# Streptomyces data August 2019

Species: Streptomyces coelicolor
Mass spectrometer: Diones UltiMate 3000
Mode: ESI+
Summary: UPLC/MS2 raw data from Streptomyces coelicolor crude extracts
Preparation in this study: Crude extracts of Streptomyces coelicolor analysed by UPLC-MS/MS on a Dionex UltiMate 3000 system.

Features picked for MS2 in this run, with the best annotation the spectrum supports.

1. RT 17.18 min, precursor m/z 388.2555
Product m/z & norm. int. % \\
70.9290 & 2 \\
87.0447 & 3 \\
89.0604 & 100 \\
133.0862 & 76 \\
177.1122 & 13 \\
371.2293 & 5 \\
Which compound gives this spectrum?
Octaethylene glycol, OCCOCCOCCOCCOCCOCCOCCOCCO; C16H34O9, [M+NH4]+. No standard was run. Confidence 0.91.
Structure candidates for C16H34O9 [M+NH4]+, most likely first: Octaethylene glycol, OCCOCCOCCOCCOCCOCCOCCOCCO, p=91%; none of these, p=9%
Fragment ions: 371.2293: C16H35O9+ (loss of NH3); 177.1122: C8H17O4+ from *CCOCCOCCOCCO; 133.0862: C6H13O3+ from *CCOCCOCCO; 89.0604: C4H9O2+ from *CCOCCO

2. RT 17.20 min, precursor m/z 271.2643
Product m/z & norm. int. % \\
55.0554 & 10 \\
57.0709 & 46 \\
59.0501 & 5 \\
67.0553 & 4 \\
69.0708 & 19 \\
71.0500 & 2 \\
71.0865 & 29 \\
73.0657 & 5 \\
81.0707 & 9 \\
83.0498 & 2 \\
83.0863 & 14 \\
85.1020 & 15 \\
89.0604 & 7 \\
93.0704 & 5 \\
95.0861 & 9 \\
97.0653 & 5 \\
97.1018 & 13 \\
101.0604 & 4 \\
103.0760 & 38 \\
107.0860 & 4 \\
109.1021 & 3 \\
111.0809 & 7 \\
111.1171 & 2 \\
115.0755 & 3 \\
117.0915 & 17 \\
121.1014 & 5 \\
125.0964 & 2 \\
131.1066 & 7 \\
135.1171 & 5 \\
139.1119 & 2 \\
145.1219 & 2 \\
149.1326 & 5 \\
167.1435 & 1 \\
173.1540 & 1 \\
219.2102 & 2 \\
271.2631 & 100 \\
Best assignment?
Likely formula C17H34O2 ([M+H]+, ion C17H35O2+). Likely class: Fatty Acyls. Confidence 0.99.
Structure candidates for C17H34O2 [M+H]+, most likely first: Methyl hexadecanoate, CCCCCCCCCCCCCCCC(=O)OC, p=38%; none of these, p=62%
Fragment ions: 271.2631: precursor; 149.1326: C11H17+; 139.1119: C9H15O+; 135.1171: C10H15+; 131.1066: C7H15O2+; 125.0964: C8H13O+; 121.1014: C9H13+; 117.0915: C6H13O2+; 115.0755: C6H11O2+; 111.1171: C8H15+; 111.0809: C7H11O+; 109.1021: C8H13+; 107.0860: C8H11+; 103.0760: C5H11O2+; 101.0604: C5H9O2+; 97.1018: C7H13+; 97.0653: C6H9O+; 95.0861: C7H11+; 93.0704: C7H9+; 85.1020: C6H13+; 83.0863: C6H11+; 83.0498: C5H7O+; 81.0707: C6H9+; 73.0657: C4H9O+; 71.0865: C5H11+; 71.0500: C4H7O+; 69.0708: C5H9+; 67.0553: C5H7+; 59.0501: C3H7O+; 57.0709: C4H9+; 55.0554: C4H7+

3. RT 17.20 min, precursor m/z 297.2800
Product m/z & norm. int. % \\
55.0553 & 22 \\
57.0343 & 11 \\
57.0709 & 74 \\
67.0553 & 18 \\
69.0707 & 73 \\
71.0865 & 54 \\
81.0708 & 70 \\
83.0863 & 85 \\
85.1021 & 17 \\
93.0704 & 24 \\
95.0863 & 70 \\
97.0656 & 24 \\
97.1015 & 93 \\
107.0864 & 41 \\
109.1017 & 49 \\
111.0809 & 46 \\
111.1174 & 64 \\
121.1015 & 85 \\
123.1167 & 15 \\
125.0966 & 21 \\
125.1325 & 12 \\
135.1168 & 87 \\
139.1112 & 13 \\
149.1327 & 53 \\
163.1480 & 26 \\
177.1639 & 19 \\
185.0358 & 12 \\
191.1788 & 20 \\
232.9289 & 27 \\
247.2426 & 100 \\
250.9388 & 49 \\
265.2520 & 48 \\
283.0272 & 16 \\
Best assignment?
The ion is C19H37O2+. Confidence 1.00.
Fragment ions: 247.2426: C18H31+ (loss of CH6O2); 149.1327: C11H17+; 135.1168: C10H15+; 125.1325: C9H17+; 125.0966: C8H13O+; 123.1167: C9H15+; 121.1015: C9H13+; 111.1174: C8H15+; 111.0809: C7H11O+; 109.1017: C8H13+; 107.0864: C8H11+; 97.1015: C7H13+; 97.0656: C6H9O+; 95.0863: C7H11+; 93.0704: C7H9+; 85.1021: C6H13+; 83.0863: C6H11+; 81.0708: C6H9+; 71.0865: C5H11+; 69.0707: C5H9+; 67.0553: C5H7+; 57.0709: C4H9+; 57.0343: C3H5O+; 55.0553: C4H7+

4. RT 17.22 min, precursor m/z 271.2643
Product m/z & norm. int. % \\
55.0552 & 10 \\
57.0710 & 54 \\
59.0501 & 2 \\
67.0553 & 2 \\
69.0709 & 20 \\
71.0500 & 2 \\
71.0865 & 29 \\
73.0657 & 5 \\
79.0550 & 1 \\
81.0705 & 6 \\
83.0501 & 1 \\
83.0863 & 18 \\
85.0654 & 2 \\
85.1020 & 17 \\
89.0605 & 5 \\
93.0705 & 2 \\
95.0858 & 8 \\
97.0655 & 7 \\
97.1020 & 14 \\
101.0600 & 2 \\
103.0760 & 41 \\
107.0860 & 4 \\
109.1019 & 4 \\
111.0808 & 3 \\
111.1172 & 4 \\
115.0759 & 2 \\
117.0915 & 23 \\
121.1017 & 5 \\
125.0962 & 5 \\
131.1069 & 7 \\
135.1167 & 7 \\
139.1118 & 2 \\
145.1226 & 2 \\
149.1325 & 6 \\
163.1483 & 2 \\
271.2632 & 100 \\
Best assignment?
Likely formula C17H34O2 ([M+H]+, ion C17H35O2+). Likely class: Fatty Acyls. Confidence 0.99.
Structure candidates for C17H34O2 [M+H]+, most likely first: Methyl hexadecanoate, CCCCCCCCCCCCCCCC(=O)OC, p=38%; none of these, p=62%
Fragment ions: 271.2632: precursor; 149.1325: C11H17+; 145.1226: C8H17O2+; 139.1118: C9H15O+; 135.1167: C10H15+; 131.1069: C7H15O2+; 125.0962: C8H13O+; 121.1017: C9H13+; 117.0915: C6H13O2+; 111.1172: C8H15+; 111.0808: C7H11O+; 109.1019: C8H13+; 107.0860: C8H11+; 103.0760: C5H11O2+; 101.0600: C5H9O2+; 97.1020: C7H13+; 97.0655: C6H9O+; 95.0858: C7H11+; 93.0705: C7H9+; 85.1020: C6H13+; 83.0863: C6H11+; 81.0705: C6H9+; 73.0657: C4H9O+; 71.0865: C5H11+; 69.0709: C5H9+; 67.0553: C5H7+; 57.0710: C4H9+; 55.0552: C4H7+

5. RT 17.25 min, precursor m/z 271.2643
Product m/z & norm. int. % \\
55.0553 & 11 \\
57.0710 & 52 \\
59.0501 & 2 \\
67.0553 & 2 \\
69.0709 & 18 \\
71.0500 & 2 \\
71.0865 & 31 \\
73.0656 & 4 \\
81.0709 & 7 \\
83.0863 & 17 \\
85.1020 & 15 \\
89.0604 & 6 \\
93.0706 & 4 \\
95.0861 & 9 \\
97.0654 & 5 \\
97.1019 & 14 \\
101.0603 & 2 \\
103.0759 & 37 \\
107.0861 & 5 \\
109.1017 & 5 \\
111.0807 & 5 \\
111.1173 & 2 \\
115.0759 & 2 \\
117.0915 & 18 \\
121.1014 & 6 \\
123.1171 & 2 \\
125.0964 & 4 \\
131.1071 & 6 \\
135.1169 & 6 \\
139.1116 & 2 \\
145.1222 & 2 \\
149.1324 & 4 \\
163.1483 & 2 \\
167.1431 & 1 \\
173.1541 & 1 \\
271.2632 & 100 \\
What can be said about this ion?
Likely formula C17H34O2 ([M+H]+, ion C17H35O2+). Confidence 0.99.
Structure candidates for C17H34O2 [M+H]+, most likely first: Methyl hexadecanoate, CCCCCCCCCCCCCCCC(=O)OC, p=38%; none of these, p=62%
Fragment ions: 271.2632: precursor; 149.1324: C11H17+; 145.1222: C8H17O2+; 135.1169: C10H15+; 131.1071: C7H15O2+; 125.0964: C8H13O+; 121.1014: C9H13+; 117.0915: C6H13O2+; 115.0759: C6H11O2+; 111.1173: C8H15+; 111.0807: C7H11O+; 109.1017: C8H13+; 107.0861: C8H11+; 103.0759: C5H11O2+; 97.1019: C7H13+; 97.0654: C6H9O+; 95.0861: C7H11+; 93.0706: C7H9+; 85.1020: C6H13+; 83.0863: C6H11+; 81.0709: C6H9+; 73.0656: C4H9O+; 71.0865: C5H11+; 71.0500: C4H7O+; 69.0709: C5H9+; 59.0501: C3H7O+; 57.0710: C4H9+; 55.0553: C4H7+

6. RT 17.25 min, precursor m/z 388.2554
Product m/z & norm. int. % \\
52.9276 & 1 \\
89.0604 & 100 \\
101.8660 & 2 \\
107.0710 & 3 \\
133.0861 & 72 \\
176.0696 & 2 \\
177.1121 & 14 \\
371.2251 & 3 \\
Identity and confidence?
Octaethylene glycol, OCCOCCOCCOCCOCCOCCOCCOCCO; C16H34O9, [M+NH4]+. No standard was run. Confidence 0.91.
Structure candidates for C16H34O9 [M+NH4]+, most likely first: Octaethylene glycol, OCCOCCOCCOCCOCCOCCOCCOCCO, p=91%; none of these, p=9%
Fragment ions: 133.0861: C6H13O3+ from *CCOCCOCCO; 89.0604: C4H9O2+ from *CCOCCO

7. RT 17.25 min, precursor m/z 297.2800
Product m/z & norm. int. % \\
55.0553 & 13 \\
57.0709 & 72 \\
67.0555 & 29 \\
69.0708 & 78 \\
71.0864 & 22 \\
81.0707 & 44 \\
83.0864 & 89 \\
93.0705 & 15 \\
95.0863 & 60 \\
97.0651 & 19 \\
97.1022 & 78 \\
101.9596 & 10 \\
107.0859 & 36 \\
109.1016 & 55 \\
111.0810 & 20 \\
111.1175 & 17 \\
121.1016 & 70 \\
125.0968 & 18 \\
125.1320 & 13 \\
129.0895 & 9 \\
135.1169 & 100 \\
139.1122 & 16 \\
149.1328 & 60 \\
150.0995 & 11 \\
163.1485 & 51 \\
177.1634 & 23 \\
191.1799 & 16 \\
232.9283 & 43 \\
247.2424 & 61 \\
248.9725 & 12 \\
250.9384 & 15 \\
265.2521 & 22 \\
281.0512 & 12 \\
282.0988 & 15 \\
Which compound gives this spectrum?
The ion is C19H37O2+. Confidence 1.00.
Fragment ions: 163.1485: C12H19+; 149.1328: C11H17+; 139.1122: C9H15O+; 135.1169: C10H15+; 125.0968: C8H13O+; 121.1016: C9H13+; 111.1175: C8H15+; 111.0810: C7H11O+; 109.1016: C8H13+; 107.0859: C8H11+; 97.1022: C7H13+; 97.0651: C6H9O+; 95.0863: C7H11+; 93.0705: C7H9+; 83.0864: C6H11+; 81.0707: C6H9+; 71.0864: C5H11+; 69.0708: C5H9+; 67.0555: C5H7+; 57.0709: C4H9+; 55.0553: C4H7+

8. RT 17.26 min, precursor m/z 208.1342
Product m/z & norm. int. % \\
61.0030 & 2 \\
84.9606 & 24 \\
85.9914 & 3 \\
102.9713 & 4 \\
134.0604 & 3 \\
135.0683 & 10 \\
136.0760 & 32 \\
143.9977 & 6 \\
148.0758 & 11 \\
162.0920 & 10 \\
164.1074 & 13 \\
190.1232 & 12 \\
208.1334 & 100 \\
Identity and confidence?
The ion is C12H18NO2+. Confidence 1.00.
Fragment ions: 208.1334: precursor; 190.1232: C12H16NO+ (loss of H2O); 164.1074: C10H14NO+ (loss of C2H4O); 162.0920: C10H12NO+ (loss of C2H6O); 148.0758: C9H10NO+ (loss of C3H8O); 136.0760: C8H10NO+ (loss of C4H8O); 135.0683: C8H9NO+•; 134.0604: C8H8NO+ (loss of C4H10O)

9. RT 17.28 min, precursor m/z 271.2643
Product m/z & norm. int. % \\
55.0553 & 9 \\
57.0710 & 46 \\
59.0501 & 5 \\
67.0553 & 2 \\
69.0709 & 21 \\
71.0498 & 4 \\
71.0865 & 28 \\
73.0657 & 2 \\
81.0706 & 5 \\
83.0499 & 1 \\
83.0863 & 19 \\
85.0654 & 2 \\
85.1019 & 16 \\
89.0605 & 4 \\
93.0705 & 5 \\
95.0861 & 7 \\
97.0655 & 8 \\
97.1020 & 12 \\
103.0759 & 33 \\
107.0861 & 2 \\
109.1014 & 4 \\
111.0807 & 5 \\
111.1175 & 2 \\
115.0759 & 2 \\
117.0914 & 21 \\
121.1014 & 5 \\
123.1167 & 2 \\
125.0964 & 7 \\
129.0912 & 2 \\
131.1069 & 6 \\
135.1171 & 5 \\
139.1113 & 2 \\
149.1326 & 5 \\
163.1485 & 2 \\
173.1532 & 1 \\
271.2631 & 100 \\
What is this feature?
Likely formula C17H34O2 ([M+H]+, ion C17H35O2+). Confidence 0.99.
Structure candidates for C17H34O2 [M+H]+, most likely first: Methyl hexadecanoate, CCCCCCCCCCCCCCCC(=O)OC, p=38%; none of these, p=62%
Fragment ions: 271.2631: precursor; 149.1326: C11H17+; 135.1171: C10H15+; 131.1069: C7H15O2+; 125.0964: C8H13O+; 121.1014: C9H13+; 117.0914: C6H13O2+; 115.0759: C6H11O2+; 111.1175: C8H15+; 111.0807: C7H11O+; 109.1014: C8H13+; 107.0861: C8H11+; 103.0759: C5H11O2+; 97.1020: C7H13+; 97.0655: C6H9O+; 95.0861: C7H11+; 93.0705: C7H9+; 85.1019: C6H13+; 83.0863: C6H11+; 81.0706: C6H9+; 73.0657: C4H9O+; 71.0865: C5H11+; 71.0498: C4H7O+; 69.0709: C5H9+; 59.0501: C3H7O+; 57.0710: C4H9+; 55.0553: C4H7+

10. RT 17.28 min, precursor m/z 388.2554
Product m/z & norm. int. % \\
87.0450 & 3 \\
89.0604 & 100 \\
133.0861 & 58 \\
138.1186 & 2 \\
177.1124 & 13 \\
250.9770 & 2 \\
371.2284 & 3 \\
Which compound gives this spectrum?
Octaethylene glycol, OCCOCCOCCOCCOCCOCCOCCOCCO; C16H34O9, [M+NH4]+. No standard was run. Confidence 0.91.
Structure candidates for C16H34O9 [M+NH4]+, most likely first: Octaethylene glycol, OCCOCCOCCOCCOCCOCCOCCOCCO, p=91%; none of these, p=9%
Fragment ions: 177.1124: C8H17O4+ from *CCOCCOCCOCCO; 133.0861: C6H13O3+ from *CCOCCOCCO; 89.0604: C4H9O2+ from *CCOCCO

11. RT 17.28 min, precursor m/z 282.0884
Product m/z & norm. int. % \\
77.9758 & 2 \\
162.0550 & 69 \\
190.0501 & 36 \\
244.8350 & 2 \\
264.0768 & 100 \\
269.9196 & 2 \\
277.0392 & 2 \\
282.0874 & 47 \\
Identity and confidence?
Unknown.

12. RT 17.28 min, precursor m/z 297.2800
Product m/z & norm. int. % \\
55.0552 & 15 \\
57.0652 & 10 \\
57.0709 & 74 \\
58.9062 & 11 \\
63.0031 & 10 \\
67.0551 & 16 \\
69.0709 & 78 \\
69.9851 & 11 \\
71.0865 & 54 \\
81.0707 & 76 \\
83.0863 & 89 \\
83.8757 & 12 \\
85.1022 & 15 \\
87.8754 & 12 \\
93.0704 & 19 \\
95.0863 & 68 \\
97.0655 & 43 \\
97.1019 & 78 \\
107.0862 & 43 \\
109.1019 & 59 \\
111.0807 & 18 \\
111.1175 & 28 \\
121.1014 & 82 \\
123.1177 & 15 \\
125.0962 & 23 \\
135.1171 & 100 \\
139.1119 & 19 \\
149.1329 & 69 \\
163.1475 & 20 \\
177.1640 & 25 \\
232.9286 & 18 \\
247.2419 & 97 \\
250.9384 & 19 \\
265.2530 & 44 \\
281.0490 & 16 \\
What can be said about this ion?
The ion is C19H37O2+. Confidence 1.00.
Fragment ions: 149.1329: C11H17+; 139.1119: C9H15O+; 135.1171: C10H15+; 125.0962: C8H13O+; 123.1177: C9H15+; 121.1014: C9H13+; 111.1175: C8H15+; 111.0807: C7H11O+; 109.1019: C8H13+; 107.0862: C8H11+; 97.1019: C7H13+; 97.0655: C6H9O+; 95.0863: C7H11+; 93.0704: C7H9+; 85.1022: C6H13+; 83.0863: C6H11+; 81.0707: C6H9+; 71.0865: C5H11+; 69.0709: C5H9+; 67.0551: C5H7+; 57.0709: C4H9+; 55.0552: C4H7+

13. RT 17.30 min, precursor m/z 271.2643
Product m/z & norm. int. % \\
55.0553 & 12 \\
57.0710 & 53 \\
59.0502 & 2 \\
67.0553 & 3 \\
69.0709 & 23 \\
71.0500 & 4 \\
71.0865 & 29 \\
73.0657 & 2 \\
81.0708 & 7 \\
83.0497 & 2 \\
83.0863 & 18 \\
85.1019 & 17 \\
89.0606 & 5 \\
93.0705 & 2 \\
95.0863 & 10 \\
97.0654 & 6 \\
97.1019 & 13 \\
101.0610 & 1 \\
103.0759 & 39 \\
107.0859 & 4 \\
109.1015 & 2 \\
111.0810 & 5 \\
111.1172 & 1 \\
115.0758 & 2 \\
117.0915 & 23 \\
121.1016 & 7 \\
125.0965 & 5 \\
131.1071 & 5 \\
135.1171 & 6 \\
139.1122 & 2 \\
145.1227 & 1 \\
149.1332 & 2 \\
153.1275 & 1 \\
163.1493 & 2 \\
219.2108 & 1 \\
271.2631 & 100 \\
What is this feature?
Likely formula C17H34O2 ([M+H]+, ion C17H35O2+). Confidence 0.99.
Structure candidates for C17H34O2 [M+H]+, most likely first: Methyl hexadecanoate, CCCCCCCCCCCCCCCC(=O)OC, p=38%; none of these, p=62%
Fragment ions: 271.2631: precursor; 139.1122: C9H15O+; 135.1171: C10H15+; 131.1071: C7H15O2+; 125.0965: C8H13O+; 121.1016: C9H13+; 117.0915: C6H13O2+; 111.0810: C7H11O+; 109.1015: C8H13+; 107.0859: C8H11+; 103.0759: C5H11O2+; 97.1019: C7H13+; 97.0654: C6H9O+; 95.0863: C7H11+; 93.0705: C7H9+; 85.1019: C6H13+; 83.0863: C6H11+; 81.0708: C6H9+; 73.0657: C4H9O+; 71.0865: C5H11+; 71.0500: C4H7O+; 69.0709: C5H9+; 67.0553: C5H7+; 57.0710: C4H9+; 55.0553: C4H7+

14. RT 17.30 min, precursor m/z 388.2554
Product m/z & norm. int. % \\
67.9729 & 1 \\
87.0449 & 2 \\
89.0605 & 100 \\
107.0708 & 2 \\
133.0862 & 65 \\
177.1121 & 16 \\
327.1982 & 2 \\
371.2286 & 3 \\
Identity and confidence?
Octaethylene glycol, OCCOCCOCCOCCOCCOCCOCCOCCO; C16H34O9, [M+NH4]+. No standard was run. Likely class: Organooxygen compounds. Confidence 0.91.
Structure candidates for C16H34O9 [M+NH4]+, most likely first: Octaethylene glycol, OCCOCCOCCOCCOCCOCCOCCOCCO, p=91%; none of these, p=9%
Fragment ions: 133.0862: C6H13O3+ from *CCOCCOCCO; 89.0605: C4H9O2+ from *CCOCCO

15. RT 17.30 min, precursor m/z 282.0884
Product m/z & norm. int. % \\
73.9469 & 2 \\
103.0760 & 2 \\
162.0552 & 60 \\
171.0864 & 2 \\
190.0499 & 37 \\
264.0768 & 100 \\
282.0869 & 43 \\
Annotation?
No confident match or formula.

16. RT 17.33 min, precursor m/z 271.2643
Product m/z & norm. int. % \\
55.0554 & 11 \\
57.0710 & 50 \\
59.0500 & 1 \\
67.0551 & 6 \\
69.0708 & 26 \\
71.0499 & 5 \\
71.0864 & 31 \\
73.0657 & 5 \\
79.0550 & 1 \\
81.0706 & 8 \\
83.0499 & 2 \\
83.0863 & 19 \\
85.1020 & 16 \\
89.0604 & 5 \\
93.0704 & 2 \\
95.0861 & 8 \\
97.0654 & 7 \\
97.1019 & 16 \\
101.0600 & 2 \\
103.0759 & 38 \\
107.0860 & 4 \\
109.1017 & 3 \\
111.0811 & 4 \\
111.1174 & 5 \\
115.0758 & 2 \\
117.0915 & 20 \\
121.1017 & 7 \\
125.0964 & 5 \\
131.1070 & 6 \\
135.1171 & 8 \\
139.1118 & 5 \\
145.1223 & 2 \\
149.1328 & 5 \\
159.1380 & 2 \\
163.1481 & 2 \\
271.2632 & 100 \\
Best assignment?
Likely formula C17H34O2 ([M+H]+, ion C17H35O2+). Confidence 0.99.
Structure candidates for C17H34O2 [M+H]+, most likely first: Methyl hexadecanoate, CCCCCCCCCCCCCCCC(=O)OC, p=38%; none of these, p=62%
Fragment ions: 271.2632: precursor; 149.1328: C11H17+; 139.1118: C9H15O+; 135.1171: C10H15+; 131.1070: C7H15O2+; 125.0964: C8H13O+; 121.1017: C9H13+; 117.0915: C6H13O2+; 111.1174: C8H15+; 111.0811: C7H11O+; 109.1017: C8H13+; 107.0860: C8H11+; 103.0759: C5H11O2+; 97.1019: C7H13+; 97.0654: C6H9O+; 95.0861: C7H11+; 93.0704: C7H9+; 85.1020: C6H13+; 83.0863: C6H11+; 83.0499: C5H7O+; 81.0706: C6H9+; 73.0657: C4H9O+; 71.0864: C5H11+; 71.0499: C4H7O+; 69.0708: C5H9+; 67.0551: C5H7+; 57.0710: C4H9+; 55.0554: C4H7+

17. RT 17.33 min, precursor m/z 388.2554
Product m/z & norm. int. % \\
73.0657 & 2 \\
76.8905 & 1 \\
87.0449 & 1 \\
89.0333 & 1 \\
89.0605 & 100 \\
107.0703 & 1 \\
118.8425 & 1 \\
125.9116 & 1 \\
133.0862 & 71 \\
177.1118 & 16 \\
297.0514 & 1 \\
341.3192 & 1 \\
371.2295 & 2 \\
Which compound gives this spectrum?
Octaethylene glycol, OCCOCCOCCOCCOCCOCCOCCOCCO; C16H34O9, [M+NH4]+. No standard was run. Confidence 0.91.
Structure candidates for C16H34O9 [M+NH4]+, most likely first: Octaethylene glycol, OCCOCCOCCOCCOCCOCCOCCOCCO, p=91%; none of these, p=9%
Fragment ions: 133.0862: C6H13O3+ from *CCOCCOCCO; 89.0605: C4H9O2+ from *CCOCCO

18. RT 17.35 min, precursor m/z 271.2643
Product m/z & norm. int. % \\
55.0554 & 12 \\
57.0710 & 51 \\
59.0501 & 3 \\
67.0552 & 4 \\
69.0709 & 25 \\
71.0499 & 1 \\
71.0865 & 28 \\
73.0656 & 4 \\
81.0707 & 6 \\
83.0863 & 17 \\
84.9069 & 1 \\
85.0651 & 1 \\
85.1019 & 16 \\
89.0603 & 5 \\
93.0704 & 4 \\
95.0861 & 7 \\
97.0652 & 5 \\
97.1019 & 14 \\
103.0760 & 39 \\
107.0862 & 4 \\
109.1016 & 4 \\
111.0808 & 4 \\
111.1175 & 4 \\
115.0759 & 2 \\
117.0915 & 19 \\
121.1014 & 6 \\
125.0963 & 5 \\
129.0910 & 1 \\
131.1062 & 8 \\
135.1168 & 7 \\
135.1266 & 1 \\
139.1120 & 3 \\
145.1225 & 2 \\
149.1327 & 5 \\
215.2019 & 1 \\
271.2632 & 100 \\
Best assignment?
Likely formula C17H34O2 ([M+H]+, ion C17H35O2+). Confidence 0.99.
Structure candidates for C17H34O2 [M+H]+, most likely first: Methyl hexadecanoate, CCCCCCCCCCCCCCCC(=O)OC, p=38%; none of these, p=62%
Fragment ions: 271.2632: precursor; 149.1327: C11H17+; 139.1120: C9H15O+; 135.1168: C10H15+; 125.0963: C8H13O+; 121.1014: C9H13+; 117.0915: C6H13O2+; 111.1175: C8H15+; 111.0808: C7H11O+; 109.1016: C8H13+; 107.0862: C8H11+; 103.0760: C5H11O2+; 97.1019: C7H13+; 97.0652: C6H9O+; 95.0861: C7H11+; 93.0704: C7H9+; 85.1019: C6H13+; 83.0863: C6H11+; 81.0707: C6H9+; 73.0656: C4H9O+; 71.0865: C5H11+; 69.0709: C5H9+; 67.0552: C5H7+; 59.0501: C3H7O+; 57.0710: C4H9+; 55.0554: C4H7+
